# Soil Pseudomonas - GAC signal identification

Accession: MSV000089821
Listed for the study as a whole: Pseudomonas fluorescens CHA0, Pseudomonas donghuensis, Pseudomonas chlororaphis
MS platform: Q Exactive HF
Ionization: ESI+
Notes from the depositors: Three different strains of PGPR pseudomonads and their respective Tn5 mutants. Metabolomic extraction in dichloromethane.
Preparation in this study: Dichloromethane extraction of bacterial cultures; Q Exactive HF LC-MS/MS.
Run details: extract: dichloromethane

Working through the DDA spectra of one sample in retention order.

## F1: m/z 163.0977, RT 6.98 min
m/z 54.0345/999 [C3H4N+] 81.0452/609 [C4H5N2+ (loss of C4H6N2)] 122.0714/461 [C6H8N3+ (loss of C2H3N)] 163.0977/343 [C8H11N4+ (precursor)] 140.0815/134 82.0529/99 123.0790/70 136.0868/66 [C7H10N3+ (loss of HCN)] 95.0607/47 [C5H7N2+ (loss of C3H4N2)] 98.0714/47 [C4H8N3+ (loss of C4H3N)] 99.0554/24 83.0609/22 121.0641/20 121.0760/20 50.8965/20 146.0710/20 126.9618/19 96.9906/16 149.1840/14.
Which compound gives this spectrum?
Composition C8H11N4+; not identified further.

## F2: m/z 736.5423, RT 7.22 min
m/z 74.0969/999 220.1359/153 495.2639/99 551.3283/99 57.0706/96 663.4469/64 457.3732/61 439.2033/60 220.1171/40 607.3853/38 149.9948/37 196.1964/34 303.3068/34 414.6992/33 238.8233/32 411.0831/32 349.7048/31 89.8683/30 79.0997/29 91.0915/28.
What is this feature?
No annotation.

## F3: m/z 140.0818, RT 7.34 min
m/z 98.0716/999 [C4H8N3+ (loss of C2H2O)] 122.0714/644 [C6H8N3+ (loss of H2O)] 140.0818/287 [C6H10N3O+ (precursor)] 58.0294/223 [C2H4NO+ (loss of C4H6N2)] 116.9721/121 99.0555/94 [C4H7N2O+ (loss of C2H3N)] 71.0607/62 [C3H7N2+ (loss of C3H3NO)] 57.0453/59 [C2H5N2+ (loss of C4H5NO)] 95.0606/53 [C5H7N2+ (loss of CH3NO)] 70.0656/25 88.0757/24.
Best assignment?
Ion C6H10N3O+, likely [M+H]+ of C6H9N3O; structure open. Likely class: Organonitrogen compounds.
Possible structures for C6H9N3O [M+H]+ (probability): 0.07 N-(1-methylpyrazol-4-yl)acetamide, CC(=O)Nc1cnn(C)c1; 0.06 N-(2-methyl-1H-imidazol-5-yl)acetamide, CC(=O)Nc1cnc(C)[nH]1; 0.87 not listed

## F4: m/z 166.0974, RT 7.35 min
m/z 124.0870/999 [C6H10N3+ (loss of C2H2O)] 166.0974/234 [C8H12N3O+ (precursor)] 107.0605/114 [C6H7N2+ (loss of C2H5NO)] 83.0608/74 [C4H7N2+ (loss of C4H5NO)] 148.0867/63 [C8H10N3+ (loss of H2O)] 125.0707/62 [C6H9N2O+ (loss of C2H3N)] 115.9642/58 125.0812/34 116.9721/31 84.0444/29 97.0766/22.
Which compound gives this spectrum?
Composition C8H12N3O+; not identified further.

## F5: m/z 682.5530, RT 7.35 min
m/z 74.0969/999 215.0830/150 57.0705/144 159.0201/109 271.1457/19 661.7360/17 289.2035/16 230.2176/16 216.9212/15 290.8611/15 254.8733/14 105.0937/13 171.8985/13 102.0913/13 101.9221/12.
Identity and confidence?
No annotation.

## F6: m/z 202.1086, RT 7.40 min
m/z 161.0821/999 [C8H9N4+ (loss of C2H3N)] 202.1078/217 [C10H12N5+ (precursor)] 120.0554/167 [C6H6N3+ (loss of C4H6N2)] 134.0706/67 [C7H8N3+ (loss of C3H4N2)] 179.0920/53 187.1698/50.
What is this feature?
Composition C10H12N5+; not identified further.

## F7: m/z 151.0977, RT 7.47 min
m/z 151.0976/999 [C7H11N4+ (precursor)] 111.0795/863 110.0715/517 [C5H8N3+ (loss of C2H3N)] 69.0452/262 [C3H5N2+ (loss of C4H6N2)] 124.0865/121 [C6H10N3+ (loss of HCN)] 134.0709/98 [C7H8N3+ (loss of NH3)] 68.0501/98 [C4H6N+ (loss of C3H5N3)] 67.0298/91 [C3H3N2+ (loss of C4H8N2)] 110.0795/86 109.0758/78 [C6H9N2+ (loss of CH2N2)] 65.9813/63.
Annotation?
Composition C7H11N4+; not identified further.

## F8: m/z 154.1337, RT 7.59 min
m/z 98.0716/999 [C4H8N3+ (loss of C4H8)] 57.0454/595 [C2H5N2+ (loss of C6H11N)] 57.0705/191 [C4H9+ (loss of C4H7N3)] 81.0452/78 [C4H5N2+ (loss of C4H11N)] 154.1329/74 [C8H16N3+ (precursor)] 71.0607/34 112.0868/31 111.0920/28 98.0962/26 113.1072/14 136.0869/14 112.0507/14 56.0500/13 93.0838/13 137.1073/12 149.0123/10.
Best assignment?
Ion C8H16N3+, likely [M+H]+ of C8H15N3; structure open.

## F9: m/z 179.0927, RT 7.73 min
m/z 137.0821/999 [C6H9N4+ (loss of C2H2O)] 95.0607/260 [C5H7N2+ (loss of C3H4N2O)] 56.0137/186 [C2H2NO+] 179.0920/176 [C8H11N4O+ (precursor)] 97.0399/99 [C4H5N2O+ (loss of C4H6N2)] 68.0499/70 [C4H6N+] 120.0555/53 [C6H6N3+ (loss of C2H5NO)] 161.0959/43 59.0498/42 [C3H7O+] 161.0816/31 83.0613/25 110.0713/22 119.0864/22 69.0452/20 138.1016/19 124.0865/19 54.0347/18.
What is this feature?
Composition C8H11N4O+; not identified further.

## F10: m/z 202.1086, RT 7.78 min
m/z 161.0821/999 [C8H9N4+ (loss of C2H3N)] 120.0557/237 [C6H6N3+ (loss of C4H6N2)] 202.1086/228 [C10H12N5+ (precursor)] 179.0927/151 93.0452/67 [C5H5N2+] 79.0296/57 [C4H3N2+] 156.8308/51 113.9316/51 68.0500/43 [C4H6N+].
Best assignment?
Composition C10H12N5+; not identified further.
